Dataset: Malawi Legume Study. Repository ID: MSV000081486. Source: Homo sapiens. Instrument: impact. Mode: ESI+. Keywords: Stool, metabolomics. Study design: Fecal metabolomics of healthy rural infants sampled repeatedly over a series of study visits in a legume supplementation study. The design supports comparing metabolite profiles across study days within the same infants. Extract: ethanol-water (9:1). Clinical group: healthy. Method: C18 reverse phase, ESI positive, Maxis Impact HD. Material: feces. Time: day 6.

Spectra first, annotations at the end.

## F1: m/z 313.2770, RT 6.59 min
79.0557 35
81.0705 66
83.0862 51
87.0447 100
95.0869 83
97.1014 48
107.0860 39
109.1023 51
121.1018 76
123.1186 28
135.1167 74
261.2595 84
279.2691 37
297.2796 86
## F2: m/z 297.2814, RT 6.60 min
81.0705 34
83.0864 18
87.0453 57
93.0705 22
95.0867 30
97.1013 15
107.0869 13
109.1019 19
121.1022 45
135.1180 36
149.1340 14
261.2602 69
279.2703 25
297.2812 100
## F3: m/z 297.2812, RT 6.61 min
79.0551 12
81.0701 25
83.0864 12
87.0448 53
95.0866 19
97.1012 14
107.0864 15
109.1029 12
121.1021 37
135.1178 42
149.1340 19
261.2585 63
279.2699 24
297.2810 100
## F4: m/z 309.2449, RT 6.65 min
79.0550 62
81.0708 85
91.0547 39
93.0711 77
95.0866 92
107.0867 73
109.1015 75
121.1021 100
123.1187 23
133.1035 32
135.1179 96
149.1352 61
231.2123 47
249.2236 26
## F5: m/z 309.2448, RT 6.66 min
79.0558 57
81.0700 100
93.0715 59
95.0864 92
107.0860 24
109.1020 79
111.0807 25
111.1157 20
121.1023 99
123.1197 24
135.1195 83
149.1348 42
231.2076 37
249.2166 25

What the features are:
F1 (313.2770): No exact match. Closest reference: Lactobacillic acid, CCCCCCC1CC1CCCCCCCCCC(=O)O ([M+H]+ 297.2788), shifted by +15.9949 (+O). 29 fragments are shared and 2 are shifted. That gives C19H36O3 ([M+H]+). The scaffold is a hypothesis.
Fragment ions: m/z 79.0557 C6H7+ | m/z 81.0705 C6H9+ | m/z 83.0862 C6H11+ | m/z 95.0869 C7H11+ | m/z 97.1014 C7H13+ | m/z 107.0860 C8H11+ | m/z 109.1023 C8H13+ | m/z 121.1018 C9H13+ | m/z 123.1186 C9H15+ | m/z 135.1167 C10H15+
F2 (297.2814): The ion is C19H37O2+.
Fragment ions: m/z 81.0705 C6H9+ | m/z 83.0864 C6H11+ | m/z 87.0453 C4H7O2+ | m/z 93.0705 C7H9+ | m/z 95.0867 C7H11+ | m/z 97.1013 C7H13+ | m/z 107.0869 C8H11+ | m/z 109.1019 C8H13+ | m/z 121.1022 C9H13+ | m/z 135.1180 C10H15+ | m/z 149.1340 C11H17+ | m/z 261.2602 C19H33+ loss of 2 H2O | m/z 279.2703 C19H35O+ loss of H2O | m/z 297.2812 precursor
F3 (297.2812): The ion is C19H37O2+.
Fragment ions: m/z 79.0551 C6H7+ | m/z 81.0701 C6H9+ | m/z 83.0864 C6H11+ | m/z 87.0448 C4H7O2+ | m/z 95.0866 C7H11+ | m/z 97.1012 C7H13+ | m/z 107.0864 C8H11+ | m/z 109.1029 C8H13+ | m/z 121.1021 C9H13+ | m/z 135.1178 C10H15+ | m/z 149.1340 C11H17+ | m/z 261.2585 C19H33+ loss of 2 H2O | m/z 279.2699 C19H35O+ loss of H2O | m/z 297.2810 precursor
F4 (309.2449): The ion is C19H33O3+.
Fragment ions: m/z 79.0550 C6H7+ | m/z 81.0708 C6H9+ | m/z 91.0547 C7H7+ | m/z 93.0711 C7H9+ | m/z 95.0866 C7H11+ | m/z 107.0867 C8H11+ | m/z 109.1015 C8H13+ | m/z 121.1021 C9H13+ | m/z 123.1187 C9H15+ | m/z 135.1179 C10H15+ | m/z 231.2123 C17H27+ loss of C2H6O3 | m/z 249.2236 C17H29O+ loss of C2H4O2
F5 (309.2448): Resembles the [M+H-H2O]+ spectrum of Avocadene 1-acetate (C=CCCCCCCCCCCCC(O)CC(O)COC(C)=O, m/z 311.2581); the precursor differs by -H2. (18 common, 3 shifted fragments) That gives C19H33O3+. The formula is firmer than the structure.
Fragment ions: m/z 79.0558 C6H7+ | m/z 81.0700 C6H9+ | m/z 93.0715 C7H9+ | m/z 95.0864 C7H11+ | m/z 107.0860 C8H11+ | m/z 109.1020 C8H13+ | m/z 111.0807 C7H11O+ | m/z 121.1023 C9H13+ | m/z 149.1348 C11H17+
